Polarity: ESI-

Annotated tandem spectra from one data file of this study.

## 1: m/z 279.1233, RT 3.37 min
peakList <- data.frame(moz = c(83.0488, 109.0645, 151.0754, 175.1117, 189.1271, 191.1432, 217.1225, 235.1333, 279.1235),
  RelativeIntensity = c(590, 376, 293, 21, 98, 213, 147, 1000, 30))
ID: Likely formula C15H20O5 ([M-H]-, ion C15H19O5-).
Peak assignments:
  m/z 191.1432 C13H19O- (loss of C2O4)
  m/z 217.1225 C14H17O2- (loss of CH2O3)
  m/z 235.1333 C14H19O3- (loss of CO2)
  m/z 279.1235 precursor

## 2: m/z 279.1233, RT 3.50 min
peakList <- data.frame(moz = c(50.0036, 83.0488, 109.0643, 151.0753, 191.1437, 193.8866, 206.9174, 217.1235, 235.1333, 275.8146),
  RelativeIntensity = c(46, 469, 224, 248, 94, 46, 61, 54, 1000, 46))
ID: Likely formula C15H20O5 ([M-H]-, ion C15H19O5-).
Peak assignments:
  m/z 191.1437 C13H19O- (loss of C2O4)
  m/z 217.1235 C14H17O2- (loss of CH2O3)
  m/z 235.1333 C14H19O3- (loss of CO2)

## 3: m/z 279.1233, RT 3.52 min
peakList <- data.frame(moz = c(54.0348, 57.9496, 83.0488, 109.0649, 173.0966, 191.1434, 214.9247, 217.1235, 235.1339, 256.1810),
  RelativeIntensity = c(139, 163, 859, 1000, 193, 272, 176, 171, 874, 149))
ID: Likely formula C15H20O5 ([M-H]-, ion C15H19O5-).
Peak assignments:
  m/z 109.0649 C7H9O-
  m/z 173.0966 C12H13O-
  m/z 191.1434 C13H19O- (loss of C2O4)
  m/z 217.1235 C14H17O2- (loss of CH2O3)
  m/z 235.1339 C14H19O3- (loss of CO2)

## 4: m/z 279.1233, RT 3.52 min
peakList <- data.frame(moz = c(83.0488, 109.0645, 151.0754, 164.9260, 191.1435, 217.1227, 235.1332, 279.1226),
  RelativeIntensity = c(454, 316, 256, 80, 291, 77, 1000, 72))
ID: Likely formula C15H20O5 ([M-H]-, ion C15H19O5-).
Peak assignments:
  m/z 191.1435 C13H19O- (loss of C2O4)
  m/z 217.1227 C14H17O2- (loss of CH2O3)
  m/z 235.1332 C14H19O3- (loss of CO2)
  m/z 279.1226 precursor

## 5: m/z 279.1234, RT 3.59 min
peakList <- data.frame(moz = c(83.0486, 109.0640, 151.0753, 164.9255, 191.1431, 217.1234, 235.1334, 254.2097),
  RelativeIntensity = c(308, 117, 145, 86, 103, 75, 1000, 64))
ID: Likely formula C15H20O5 ([M-H]-, ion C15H19O5-).
Peak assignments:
  m/z 217.1234 C14H17O2- (loss of CH2O3)
  m/z 235.1334 C14H19O3- (loss of CO2)

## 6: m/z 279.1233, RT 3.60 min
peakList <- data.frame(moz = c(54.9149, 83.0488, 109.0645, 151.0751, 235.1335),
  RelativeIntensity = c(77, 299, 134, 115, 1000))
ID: Likely formula C15H20O5 ([M-H]-, ion C15H19O5-).
Peak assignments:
  m/z 235.1335 C14H19O3- (loss of CO2)

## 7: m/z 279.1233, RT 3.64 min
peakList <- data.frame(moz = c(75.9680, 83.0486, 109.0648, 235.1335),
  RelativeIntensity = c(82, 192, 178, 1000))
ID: Likely formula C15H20O5 ([M-H]-, ion C15H19O5-).
Peak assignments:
  m/z 235.1335 C14H19O3- (loss of CO2)

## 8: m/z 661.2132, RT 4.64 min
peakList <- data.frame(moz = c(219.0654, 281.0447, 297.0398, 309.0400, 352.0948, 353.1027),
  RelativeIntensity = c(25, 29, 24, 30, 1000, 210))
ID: Likely formula C32H38O15 ([M-H]-, ion C32H37O15-).
Peak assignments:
  m/z 352.0948 C20H16O6-•
  m/z 353.1027 C20H17O6-
Structure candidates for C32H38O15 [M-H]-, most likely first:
  Ikarisoside B, CC(C)=CCc1c(O)cc(O)c2c(=O)c(OC3OC(C)C(O)C(O)C3OC3OC(CO)C(O)C(O)C3O)c(-c3ccc(O)cc3)oc12: 0.30
  none of these: 0.70

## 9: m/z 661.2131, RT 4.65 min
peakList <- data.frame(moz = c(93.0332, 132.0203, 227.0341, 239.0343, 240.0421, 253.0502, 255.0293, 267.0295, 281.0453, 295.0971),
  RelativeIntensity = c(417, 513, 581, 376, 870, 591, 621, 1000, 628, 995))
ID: Likely formula C32H38O15 ([M-H]-, ion C32H37O15-).
Peak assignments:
  m/z 227.0341 C13H7O4-
  m/z 240.0421 C14H8O4-•
  m/z 253.0502 C15H9O4-
  m/z 281.0453 C16H9O5-
  m/z 295.0971 C18H15O4-

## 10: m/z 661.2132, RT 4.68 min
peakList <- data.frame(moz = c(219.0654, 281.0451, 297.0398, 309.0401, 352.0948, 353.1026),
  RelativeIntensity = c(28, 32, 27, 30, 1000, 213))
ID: Likely formula C32H38O15 ([M-H]-, ion C32H37O15-).
Peak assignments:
  m/z 352.0948 C20H16O6-•
  m/z 353.1026 C20H17O6-
Structure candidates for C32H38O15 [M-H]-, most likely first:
  Ikarisoside B, CC(C)=CCc1c(O)cc(O)c2c(=O)c(OC3OC(C)C(O)C(O)C3OC3OC(CO)C(O)C(O)C3O)c(-c3ccc(O)cc3)oc12: 0.30
  none of these: 0.70

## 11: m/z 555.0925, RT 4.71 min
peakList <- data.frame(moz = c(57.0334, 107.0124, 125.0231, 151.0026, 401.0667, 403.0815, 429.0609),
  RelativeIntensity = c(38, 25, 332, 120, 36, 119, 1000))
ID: Ion formula C30H19O11-; adduct and structure open.
Peak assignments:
  m/z 403.0815 C23H15O7-
  m/z 429.0609 C24H13O8-

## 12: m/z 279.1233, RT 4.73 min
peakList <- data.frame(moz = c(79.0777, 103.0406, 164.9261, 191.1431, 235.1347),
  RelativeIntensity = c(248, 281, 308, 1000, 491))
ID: Ion formula C15H19O5-; adduct and structure open.
Peak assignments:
  m/z 103.0406 C4H7O3-
  m/z 191.1431 C13H19O- (loss of C2O4)
  m/z 235.1347 C14H19O3- (loss of CO2)

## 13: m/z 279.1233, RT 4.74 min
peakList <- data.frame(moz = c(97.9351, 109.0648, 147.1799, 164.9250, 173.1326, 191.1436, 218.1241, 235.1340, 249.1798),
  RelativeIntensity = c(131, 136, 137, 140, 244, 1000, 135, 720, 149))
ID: Likely formula C15H20O5 ([M-H]-, ion C15H19O5-).
Peak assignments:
  m/z 173.1326 C13H17-
  m/z 191.1436 C13H19O- (loss of C2O4)
  m/z 235.1340 C14H19O3- (loss of CO2)
Structure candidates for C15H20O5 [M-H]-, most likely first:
  Koningic acid, CC(C)C1CCC2(CO2)C2C(=O)OCC(C(=O)O)=CC12: 0.23
  C=C1C(=O)OC2C1CCC(C)C1(CCC(=O)O1)C2(C)O: 0.05
  none of these: 0.72

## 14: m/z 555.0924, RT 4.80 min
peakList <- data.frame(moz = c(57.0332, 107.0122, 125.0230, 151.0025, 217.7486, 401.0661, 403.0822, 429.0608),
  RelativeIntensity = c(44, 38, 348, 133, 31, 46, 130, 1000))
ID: Ion formula C30H19O11-; adduct and structure open.
Peak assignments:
  m/z 401.0661 C23H13O7-
  m/z 403.0822 C23H15O7-
  m/z 429.0608 C24H13O8-

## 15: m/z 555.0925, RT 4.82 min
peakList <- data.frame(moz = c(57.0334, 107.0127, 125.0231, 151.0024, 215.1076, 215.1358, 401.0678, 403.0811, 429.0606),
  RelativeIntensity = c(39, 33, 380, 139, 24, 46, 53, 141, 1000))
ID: Ion formula C30H19O11-; adduct and structure open. Class: Flavonoids.
Peak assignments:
  m/z 401.0678 C23H13O7-
  m/z 403.0811 C23H15O7-
  m/z 429.0606 C24H13O8-

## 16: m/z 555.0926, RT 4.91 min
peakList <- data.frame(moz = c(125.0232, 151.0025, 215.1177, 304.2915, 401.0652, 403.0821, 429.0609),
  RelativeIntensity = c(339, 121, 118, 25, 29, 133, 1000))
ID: Ion formula C30H19O11-; adduct and structure open.
Peak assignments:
  m/z 403.0821 C23H15O7-
  m/z 429.0609 C24H13O8-

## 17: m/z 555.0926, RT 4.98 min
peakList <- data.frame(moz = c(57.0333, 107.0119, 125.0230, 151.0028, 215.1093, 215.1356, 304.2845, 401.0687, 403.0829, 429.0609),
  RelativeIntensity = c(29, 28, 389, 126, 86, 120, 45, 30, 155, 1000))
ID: Ion formula C30H19O11-; adduct and structure open.
Peak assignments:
  m/z 403.0829 C23H15O7-
  m/z 429.0609 C24H13O8-

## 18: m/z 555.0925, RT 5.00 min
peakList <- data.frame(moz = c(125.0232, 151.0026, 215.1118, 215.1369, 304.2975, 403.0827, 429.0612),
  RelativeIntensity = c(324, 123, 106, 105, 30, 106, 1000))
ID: Ion formula C30H19O11-; adduct and structure open.
Peak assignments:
  m/z 403.0827 C23H15O7-
  m/z 429.0612 C24H13O8-

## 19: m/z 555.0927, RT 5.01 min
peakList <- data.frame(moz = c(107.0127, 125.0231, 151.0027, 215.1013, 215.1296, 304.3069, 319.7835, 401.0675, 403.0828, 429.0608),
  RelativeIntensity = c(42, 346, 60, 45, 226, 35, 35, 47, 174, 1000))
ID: Ion formula C30H19O11-; adduct and structure open.
Peak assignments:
  m/z 401.0675 C23H13O7-
  m/z 403.0828 C23H15O7-
  m/z 429.0608 C24H13O8-

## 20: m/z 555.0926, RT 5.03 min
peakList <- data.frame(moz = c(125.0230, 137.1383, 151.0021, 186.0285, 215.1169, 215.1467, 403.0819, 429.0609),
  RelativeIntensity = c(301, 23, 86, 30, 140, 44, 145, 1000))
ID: Ion formula C30H19O11-; adduct and structure open. Class: Flavonoids.
Peak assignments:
  m/z 403.0819 C23H15O7-
  m/z 429.0609 C24H13O8-

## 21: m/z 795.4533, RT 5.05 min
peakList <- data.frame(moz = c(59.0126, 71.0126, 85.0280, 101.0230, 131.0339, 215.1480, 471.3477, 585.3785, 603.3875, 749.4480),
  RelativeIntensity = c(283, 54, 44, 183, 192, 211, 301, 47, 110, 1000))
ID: Ion formula C42H67O14-; adduct and structure open.
Peak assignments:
  m/z 471.3477 C30H47O4-
  m/z 585.3785 C35H53O7-
  m/z 749.4480 C41H65O12- (loss of CH2O2)

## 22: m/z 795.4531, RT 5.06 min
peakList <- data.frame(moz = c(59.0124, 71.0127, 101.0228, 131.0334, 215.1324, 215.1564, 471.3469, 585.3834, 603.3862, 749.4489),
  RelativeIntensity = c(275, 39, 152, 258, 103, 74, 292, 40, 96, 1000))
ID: Ion formula C42H67O14-; adduct and structure open.
Peak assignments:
  m/z 471.3469 C30H47O4-
  m/z 749.4489 C41H65O12- (loss of CH2O2)

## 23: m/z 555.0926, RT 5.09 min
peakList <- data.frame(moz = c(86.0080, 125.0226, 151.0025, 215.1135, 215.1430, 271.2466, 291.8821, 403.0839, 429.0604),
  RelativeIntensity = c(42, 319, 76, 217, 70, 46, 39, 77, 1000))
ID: Ion formula C30H19O11-; adduct and structure open.
Peak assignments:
  m/z 429.0604 C24H13O8-

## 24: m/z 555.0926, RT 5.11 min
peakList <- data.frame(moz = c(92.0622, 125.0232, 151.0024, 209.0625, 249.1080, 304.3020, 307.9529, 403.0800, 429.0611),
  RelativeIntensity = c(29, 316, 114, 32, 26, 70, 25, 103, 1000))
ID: Ion formula C30H19O11-; adduct and structure open. Class: Flavonoids.
Peak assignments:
  m/z 429.0611 C24H13O8-

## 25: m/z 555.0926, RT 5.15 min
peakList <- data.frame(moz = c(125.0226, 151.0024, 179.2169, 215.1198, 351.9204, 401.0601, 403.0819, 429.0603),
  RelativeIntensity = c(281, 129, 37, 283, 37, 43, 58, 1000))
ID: Ion formula C30H19O11-; adduct and structure open. Class: Flavonoids.
Peak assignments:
  m/z 403.0819 C23H15O7-
  m/z 429.0603 C24H13O8-

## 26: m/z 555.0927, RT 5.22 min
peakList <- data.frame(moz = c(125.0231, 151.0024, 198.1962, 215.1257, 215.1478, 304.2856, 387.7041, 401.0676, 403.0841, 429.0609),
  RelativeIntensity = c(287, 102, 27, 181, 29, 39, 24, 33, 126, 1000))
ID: Ion formula C30H19O11-; adduct and structure open.
Peak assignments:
  m/z 429.0609 C24H13O8-

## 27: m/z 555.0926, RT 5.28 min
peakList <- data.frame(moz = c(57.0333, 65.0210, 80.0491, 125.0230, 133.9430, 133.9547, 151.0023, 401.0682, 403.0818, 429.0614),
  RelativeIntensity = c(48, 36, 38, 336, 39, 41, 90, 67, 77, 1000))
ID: Ion formula C30H19O11-; adduct and structure open. Class: Flavonoids.
Peak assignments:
  m/z 403.0818 C23H15O7-
  m/z 429.0614 C24H13O8-

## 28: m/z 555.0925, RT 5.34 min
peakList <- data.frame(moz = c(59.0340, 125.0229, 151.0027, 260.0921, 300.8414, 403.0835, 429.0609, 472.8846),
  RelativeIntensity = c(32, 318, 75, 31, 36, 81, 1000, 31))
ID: Ion formula C30H19O11-; adduct and structure open.
Peak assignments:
  m/z 403.0835 C23H15O7-
  m/z 429.0609 C24H13O8-

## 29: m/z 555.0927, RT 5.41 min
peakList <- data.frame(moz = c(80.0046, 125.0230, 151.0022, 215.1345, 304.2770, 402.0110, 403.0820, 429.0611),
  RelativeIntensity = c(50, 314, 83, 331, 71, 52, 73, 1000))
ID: Ion formula C30H19O11-; adduct and structure open.
Peak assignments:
  m/z 403.0820 C23H15O7-
  m/z 429.0611 C24H13O8-

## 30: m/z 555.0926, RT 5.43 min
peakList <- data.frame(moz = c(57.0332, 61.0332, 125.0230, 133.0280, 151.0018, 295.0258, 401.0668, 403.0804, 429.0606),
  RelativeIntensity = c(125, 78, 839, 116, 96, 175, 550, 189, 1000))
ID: Ion formula C30H19O11-; adduct and structure open.
Peak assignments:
  m/z 401.0668 C23H13O7-
  m/z 429.0606 C24H13O8-

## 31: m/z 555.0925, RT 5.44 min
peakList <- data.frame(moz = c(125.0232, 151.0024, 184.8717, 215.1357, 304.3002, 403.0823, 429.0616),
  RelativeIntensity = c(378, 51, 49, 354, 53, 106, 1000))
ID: Ion formula C30H19O11-; adduct and structure open.
Peak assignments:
  m/z 403.0823 C23H15O7-
  m/z 429.0616 C24H13O8-

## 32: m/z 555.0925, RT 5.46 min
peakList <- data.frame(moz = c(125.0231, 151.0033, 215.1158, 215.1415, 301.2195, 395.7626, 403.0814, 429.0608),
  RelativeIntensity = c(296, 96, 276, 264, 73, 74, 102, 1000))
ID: Ion formula C30H19O11-; adduct and structure open.
Peak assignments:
  m/z 403.0814 C23H15O7-
  m/z 429.0608 C24H13O8-

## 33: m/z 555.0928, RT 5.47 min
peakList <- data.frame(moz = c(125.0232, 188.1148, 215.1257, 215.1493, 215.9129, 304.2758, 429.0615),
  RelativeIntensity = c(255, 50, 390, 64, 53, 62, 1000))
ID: Ion formula C30H19O11-; adduct and structure open.
Peak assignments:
  m/z 429.0615 C24H13O8-

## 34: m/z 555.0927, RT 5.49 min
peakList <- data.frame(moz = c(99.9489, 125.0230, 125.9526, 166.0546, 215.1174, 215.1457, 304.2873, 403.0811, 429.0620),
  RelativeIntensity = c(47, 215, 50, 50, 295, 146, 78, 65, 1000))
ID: Ion formula C30H19O11-; adduct and structure open.
Peak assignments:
  m/z 403.0811 C23H15O7-
  m/z 429.0620 C24H13O8-

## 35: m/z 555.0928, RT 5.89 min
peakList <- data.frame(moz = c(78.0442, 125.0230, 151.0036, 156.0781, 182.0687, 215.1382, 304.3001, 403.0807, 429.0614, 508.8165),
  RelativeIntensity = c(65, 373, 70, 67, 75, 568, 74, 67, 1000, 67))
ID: Ion formula C30H19O11-; adduct and structure open.
Peak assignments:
  m/z 429.0614 C24H13O8-

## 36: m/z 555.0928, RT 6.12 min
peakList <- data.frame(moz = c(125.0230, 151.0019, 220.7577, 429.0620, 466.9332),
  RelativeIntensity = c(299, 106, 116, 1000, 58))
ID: Ion formula C30H19O11-; adduct and structure open. Class: Flavonoids.
Peak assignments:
  m/z 429.0620 C24H13O8-

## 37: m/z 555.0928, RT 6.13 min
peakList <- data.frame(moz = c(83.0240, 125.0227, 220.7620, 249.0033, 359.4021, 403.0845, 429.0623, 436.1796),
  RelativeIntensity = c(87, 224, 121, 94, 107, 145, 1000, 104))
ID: Ion formula C30H19O11-; adduct and structure open.
Peak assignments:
  m/z 429.0623 C24H13O8-

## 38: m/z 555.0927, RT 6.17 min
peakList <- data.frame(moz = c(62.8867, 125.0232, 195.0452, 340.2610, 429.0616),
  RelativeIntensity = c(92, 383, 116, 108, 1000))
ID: Ion formula C30H19O11-; adduct and structure open. Class: Flavonoids.
Peak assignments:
  m/z 195.0452 C13H7O2-
  m/z 429.0616 C24H13O8-
